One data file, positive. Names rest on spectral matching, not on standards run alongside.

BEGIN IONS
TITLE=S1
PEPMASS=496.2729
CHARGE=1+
335.237 100 C24H31O+
478.263 40 C26H40NO5S+ loss of H2O
317.227 39 C24H29+
460.252 35 C26H38NO4S+ loss of 2 H2O
353.248 32 C24H33O2+
496.275 27 C26H42NO6S+ (precursor)
126.020 24
227.143 23 C16H19O+
235.148 21 C18H19+
253.159 19 C18H21O+
209.133 15 C16H17+
252.087 15 C12H14NO5+
199.148 14 C15H19+
224.092 13 C11H14NO4+
86.095 10
307.242 7 C23H31+
245.185 7
371.258 7 C24H35O3+
378.175 6 C20H28NO4S+
183.117 6 C14H15+
225.164 6 C17H21+
223.148 6 C17H19+
157.101 6 C12H13+
211.149 5 C16H19+
164.071 5 C9H10NO2+
208.064 5 C7H14NO4S+
197.133 5 C15H17+
261.164 5 C20H21+
249.164 5 C19H21+
275.180 4
159.117 4 C12H15+
185.133 4 C14H17+
279.176 4
293.190 4
192.066 4 C10H10NO3+
213.164 4
END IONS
Composition C26H42NO6S+; not identified further. Class: Steroids and steroid derivatives. Retention 329 s.

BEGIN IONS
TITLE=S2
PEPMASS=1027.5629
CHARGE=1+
496.273 100 C26H42NO6S+
335.237 81
478.263 76 C26H40NO5S+
460.252 40 C26H38NO4S+
353.248 31
514.285 30
317.227 28
126.022 17 C2H8NO3S+
227.143 14 C16H19O+
253.159 11
307.242 11
235.148 10
243.139 8 C16H19O2+
199.148 7 C15H19+
378.175 6
371.258 6 C24H35O3+
209.133 6
208.063 5
245.155 5 C16H21O2+
211.149 4 C16H19+
157.102 4
271.170 3
225.166 3
249.165 3
225.128 3
86.097 3
213.166 3
325.255 3
352.159 3
183.118 3
121.102 3
197.132 2
478.192 2
293.191 2
267.176 2
261.165 2
END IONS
Composition C52H87N2O14S2+; not identified further. Class: Steroids and steroid derivatives. Retention 329 s.

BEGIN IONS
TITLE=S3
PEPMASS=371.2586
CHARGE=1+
353.248 100 C24H33O2+ loss of H2O
371.258 64 C24H35O3+ (precursor)
335.237 60 C24H31O+ loss of 2 H2O
317.227 17 C24H29+ loss of 3 H2O
197.133 13 C15H17+
211.148 11 C16H19+
227.143 10 C16H19O+
95.086 8 C7H11+
311.200 8 C21H27O2+ loss of C3H8O
159.117 7 C12H15+
157.102 7 C12H13+
225.164 7 C17H21+
209.133 7 C16H17+
93.070 7 C7H9+
199.149 6 C15H19+
145.101 6 C11H13+
183.117 6 C14H15+
235.149 6
143.086 5 C11H11+
169.101 5 C13H13+
241.158 5 C17H21O+
253.159 5 C18H21O+
223.148 5 C17H19+
299.200 5 C20H27O2+ loss of C4H8O
133.102 5 C10H13+
185.133 5 C14H17+
86.097 5
105.070 5 C8H9+
307.242 5 C23H31+ loss of CH2O2 + H2O
81.070 5 C6H9+
243.174 5 C17H23O+
107.086 4 C8H11+
229.159 4 C16H21O+
245.155 4 C16H21O2+
258.111 4
119.086 4
END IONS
Composition C24H35O3+; not identified further. Class: Steroids and steroid derivatives. Retention 330 s.

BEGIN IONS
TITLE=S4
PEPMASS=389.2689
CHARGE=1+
353.248 100 C24H33O2+ loss of 2 H2O
335.237 76 C24H31O+ loss of 3 H2O
371.258 41 C24H35O3+ loss of H2O
317.227 30 C24H29+ loss of H8O4
271.169 22 C18H23O2+
245.154 19 C16H21O2+
253.159 18
235.148 17
227.143 15 C16H19O+
209.133 12 C16H17+
389.269 12 C24H37O4+ (precursor)
157.101 10 C12H13+
145.101 9 C11H13+
95.086 9 C7H11+
199.148 9 C15H19+
197.133 9 C15H17+
211.148 9 C16H19+
225.164 9 C17H21+
183.117 8 C14H15+
143.086 8 C11H11+
297.185 7
243.138 7 C16H19O2+
159.117 7 C12H15+
311.202 6 C21H27O2+ loss of C3H10O2
185.133 6 C14H17+
193.122 6 C12H17O2+
285.185 6 C19H25O2+
307.242 6 C23H31+ loss of CH6O4
133.101 6 C10H13+
93.070 6 C7H9+
241.159 6 C17H21O+
223.149 6
171.117 5 C13H15+
169.101 5 C13H13+
175.112 5 C12H15O+
107.086 5 C8H11+
END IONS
Composition C24H37O4+; not identified further. Class: Steroids and steroid derivatives. Retention 331 s.

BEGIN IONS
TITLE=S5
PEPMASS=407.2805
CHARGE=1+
353.248 100 C24H33O2+ loss of 3 H2O
335.237 52 C24H31O+ loss of H8O4
371.258 30 C24H35O3+ loss of 2 H2O
243.138 25
307.242 25 C23H31+
271.169 22
317.226 22 C24H29+ loss of H10O5
235.148 18
253.159 17
245.154 15 C16H21O2+
227.143 10
209.133 10 C16H17+
389.269 10 C24H37O4+ loss of H2O
225.164 10
199.148 10 C15H19+
213.164 10 C16H21+
297.185 9
197.133 9 C15H17+
145.101 9 C11H13+
157.101 8 C12H13+
285.185 7
211.148 7 C16H19+
95.086 7 C7H11+
185.133 7 C14H17+
143.086 7 C11H11+
183.117 6 C14H15+
147.117 5 C11H15+
159.117 5 C12H15+
171.117 5 C13H15+
119.086 4 C9H11+
311.201 4
169.101 4 C13H13+
121.101 4 C9H13+
325.252 4 C23H33O+ loss of CH6O4
223.148 4
81.071 4 C6H9+
END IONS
Putatively 3-alpha-7-beta-12-keto (C24H38O5, [M+H]+): O=C1CC2C(C(O)CC3CC(O)CCC32C)C2CCC(C(C)CCC(=O)O)C12C. Belongs to Steroids and steroid derivatives. Retention 331 s.

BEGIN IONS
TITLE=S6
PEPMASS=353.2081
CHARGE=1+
194.118 100 C11H16NO2+
125.060 55 C7H9O2+
353.206 28 C18H29N2O5+ (precursor)
307.202 17 C17H27N2O3+ loss of CH2O2
79.055 12 C6H7+
97.065 8 C6H9O+
81.071 8 C6H9+
271.169 7
335.236 6
235.148 6
253.159 6
212.082 5
317.227 4
222.113 4
245.154 3
307.156 3
183.150 3
297.185 3
227.142 2
312.200 2
END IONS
Likely formula C18H28N2O5 ([M+H]+, ion C18H29N2O5+). Class: Carboxylic acids and derivatives. Retention 333 s.

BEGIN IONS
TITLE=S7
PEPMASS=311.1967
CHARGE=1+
138.092 100 C8H12NO+
152.107 45 C9H14NO+
212.128 37 C11H18NO3+ loss of C5H9NO
86.097 30 C5H12N+
140.107 27 C8H14NO+
184.133 26 C10H18NO2+
138.055 24 C7H8NO2+
311.198 24 C16H27N2O4+ (precursor)
146.118 22 C7H16NO2+
86.061 12 C4H8NO+
166.086 11 C9H12NO2+
110.097 8 C7H12N+
156.066 8 C7H10NO3+
198.113 8 C10H16NO3+
156.102 7 C8H14NO2+
154.123 6 C9H16NO+
251.176 6 C14H23N2O2+ loss of C2H4O2
180.102 6 C10H14NO2+
96.045 5 C5H6NO+
170.118 5 C9H16NO2+
166.050 4 C8H8NO3+
84.045 4 C4H6NO+
279.171 3
128.071 3
166.123 3
98.061 3
124.040 2
END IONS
Composition C16H27N2O4+; not identified further. Retention 336 s.

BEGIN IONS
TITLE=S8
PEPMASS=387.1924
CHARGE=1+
194.118 100 C11H16NO2+
125.060 56 C7H9O2+
387.192 28 C21H27N2O5+ (precursor)
79.055 14 C6H7+
341.187 9 C20H25N2O3+ loss of CH2O2
97.065 9 C6H9O+
81.071 7 C6H9+
86.097 5 C5H12N+
115.087 4
222.112 3
116.071 2
369.182 2
END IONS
Likely formula C21H26N2O5 ([M+H]+, ion C21H27N2O5+). Class: Carboxylic acids and derivatives. Retention 339 s.

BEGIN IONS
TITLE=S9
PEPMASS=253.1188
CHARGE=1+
207.113 100 C11H15N2O2+ loss of CH2O2
212.148 41
86.097 35 C5H12N+
139.050 21 C6H7N2O2+
253.118 11 C12H17N2O4+ (precursor)
140.034 10 C6H6NO3+
211.144 9
151.050 4
87.100 4
112.040 3
184.153 2
END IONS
Likely formula C12H16N2O4 ([M+H]+, ion C12H17N2O4+). Class: Carboxylic acids and derivatives. Retention 339 s.
Candidates for C12H16N2O4 [M+H]+, with the chance of each: CCC(C)C(NC(=O)c1ncccc1O)C(=O)O 0.16 | none of these 0.84

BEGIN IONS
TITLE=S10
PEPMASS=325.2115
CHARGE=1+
166.123 100 C10H16NO+
325.212 24 C17H29N2O4+ (precursor)
180.139 17 C11H18NO+
168.139 14 C10H18NO+
194.118 13 C11H16NO2+
86.097 13 C5H12N+
110.061 12 C6H8NO+
212.128 9 C11H18NO3+
226.144 8 C12H20NO3+ loss of C5H9NO
184.134 6 C10H18NO2+
138.128 5 C9H16N+
124.076 5 C7H10NO+
98.061 4 C5H8NO+
112.076 3
198.149 3
279.172 3
114.092 3
166.087 2
180.103 2
170.081 2
182.154 2
279.206 2
293.149 2
END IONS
Composition C17H29N2O4+; not identified further. Class: Carboxylic acids and derivatives. Retention 339 s.

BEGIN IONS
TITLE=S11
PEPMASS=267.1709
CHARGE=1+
267.171 100 C14H23N2O3+ (precursor)
223.181 83 C13H23N2O+ loss of CO2
153.102 53 C8H13N2O+
221.165 15 C13H21N2O+ loss of CH2O2
152.095 12 C8H12N2O+•
249.160 7 C14H21N2O2+ loss of H2O
83.061 6 C4H7N2+
193.170 5 C12H21N2+ loss of C2H2O3
153.138 4 C9H17N2+
226.111 4
208.157 2
137.107 2
167.118 2
END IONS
Likely formula C14H22N2O3 ([M+H]+, ion C14H23N2O3+). Retention 340 s.

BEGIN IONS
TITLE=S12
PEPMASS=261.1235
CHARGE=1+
120.081 100 C8H10N+
261.124 57 C14H17N2O3+ (precursor)
86.097 17 C5H12N+
86.061 16 C4H8NO+
215.118 13 C13H15N2O+ loss of CH2O2
136.076 12 C8H10NO+
188.144 8
187.123 8 C12H15N2+ loss of C2H2O3
233.165 7
216.139 7
233.129 6 C13H17N2O2+ loss of CO
114.055 6 C5H8NO2+
197.128 5
243.113 5 C14H15N2O2+ loss of H2O
107.050 4 C7H7O+
114.092 3
155.082 3
170.096 2
91.055 2
170.070 2
END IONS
Composition C14H17N2O3+; not identified further. Class: Carboxylic acids and derivatives. Retention 342 s.

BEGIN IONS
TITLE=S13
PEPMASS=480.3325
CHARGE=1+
426.301 100 C27H40NO3+ loss of 3 H2O
337.253 84 C24H33O+
90.056 62 C3H8NO2+
319.242 47 C24H31+
209.133 29 C16H17+
227.143 20 C16H19O+
213.164 17 C16H21+
172.097 16 C8H14NO3+ (*C(C)CCC(=O)NC(C)C(=O)O)
227.179 13 C17H23+
444.311 12 C27H42NO4+ loss of 2 H2O
199.148 10 C15H19+
159.117 8 C12H15+
225.164 8 C17H21+
211.148 8 C16H19+
223.148 7 C17H19+
241.195 6 C18H25+
145.101 6 C11H13+
157.101 6 C12H13+
171.117 6 C13H15+
107.086 6 C8H11+
237.164 6 C18H21+
185.133 5 C14H17+
295.242 5
293.227 5
229.159 5 C16H21O+
95.086 5 C7H11+
241.159 5 C17H21O+
133.101 5 C10H13+
147.117 5 C11H15+
295.206 5
105.070 5 C8H9+
119.086 5 C9H11+
255.174 5 C18H23O+
81.071 5 C6H9+
183.117 4 C14H15+
121.101 4 C9H13+
END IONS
C27H45NO6, seen as [M+H]+. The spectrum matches Ala-CA, CC(NC(=O)CCC(C)C1CCC2C3C(O)CC4CC(O)CCC4(C)C3CC(O)C12C)C(=O)O (MSI level 2). Retention 342 s.

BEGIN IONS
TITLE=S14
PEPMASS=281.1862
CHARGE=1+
281.186 100 C15H25N2O3+ (precursor)
167.118 74 C9H15N2O+
237.196 74 C14H25N2O+ loss of CO2
122.097 37 C8H12N+
235.181 34 C14H23N2O+ loss of CH2O2
136.112 23 C9H14N+
263.175 12 C15H23N2O2+ loss of H2O
125.071 10 C6H9N2O+
195.149 8 C11H19N2O+ loss of C4H6O2
166.110 7
181.134 5 C10H17N2O+
80.050 4 C5H6N+
194.141 4
207.186 3 C13H23N2+ loss of C2H2O3
151.086 3 C8H11N2O+
97.076 3
165.139 2
152.095 2
260.145 2
END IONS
Composition C15H25N2O3+; not identified further. Retention 346 s.

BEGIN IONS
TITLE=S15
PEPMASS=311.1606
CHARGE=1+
138.055 100 C7H8NO2+
166.050 51 C8H8NO3+
140.071 17 C7H10NO2+
152.107 7 C9H14NO+
144.102 4
80.050 3
138.091 3
251.139 3
86.097 3
END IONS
Likely formula C15H22N2O5 ([M+H]+, ion C15H23N2O5+). Class: Carboxylic acids and derivatives. Retention 347 s.

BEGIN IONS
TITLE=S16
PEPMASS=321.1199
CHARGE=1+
231.124 100 C12H15N4O+ loss of C2H2O4
277.130 60 C13H17N4O3+ loss of CO2
275.114 26 C13H15N4O3+ loss of CH2O2
175.062 24 C8H7N4O+
164.046 17 C7H6N3O2+
321.119 14 C14H17N4O5+ (precursor)
207.052 13 C8H7N4O3+
136.051 12 C6H6N3O+
303.109 7 C14H15N4O4+ loss of H2O
275.176 7
86.097 7 C5H12N+
208.036 6 C8H6N3O4+
163.062 5 C7H7N4O+
120.081 5 C8H10N+
190.086 4 C11H12NO2+
180.040 4
280.154 2
257.103 2
END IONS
Likely formula C14H16N4O5 ([M+H]+, ion C14H17N4O5+). Class: Carboxylic acids and derivatives. Retention 347 s.

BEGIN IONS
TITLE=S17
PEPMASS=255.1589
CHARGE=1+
195.138 100 C12H19O2+ loss of C2H4O2
255.159 16 C14H23O4+ (precursor)
109.102 14 C8H13+
214.163 13
149.133 10 C11H17+
151.148 10 C11H19+
139.075 10 C8H11O2+
167.143 8 C11H19O+ loss of C3H4O3
137.096 5 C9H13O+
193.159 4 C13H21O+ loss of CH2O3
95.086 4 C7H11+
237.148 4 C14H21O3+ loss of H2O
125.096 4
191.143 4
135.081 3
86.097 3
213.161 3
111.081 2
153.091 2
223.109 2
175.148 2
END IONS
Likely formula C14H22O4 ([M+H]+, ion C14H23O4+). Retention 347 s.

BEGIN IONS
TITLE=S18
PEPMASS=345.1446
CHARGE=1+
138.055 100 C7H8NO2+
166.050 48 C8H8NO3+
140.071 17 C7H10NO2+
80.050 4
186.092 4
285.125 3
86.097 2
146.060 2
END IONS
Likely formula C18H20N2O5 ([M+H]+, ion C18H21N2O5+). Retention 352 s.

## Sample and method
Sample origin: Alteromonas
Acquired on: Q Exactive
Medium: iron-supplemented medium
Genotype: wild type
Extract: PPL SPE, acidified to pH 2
Title: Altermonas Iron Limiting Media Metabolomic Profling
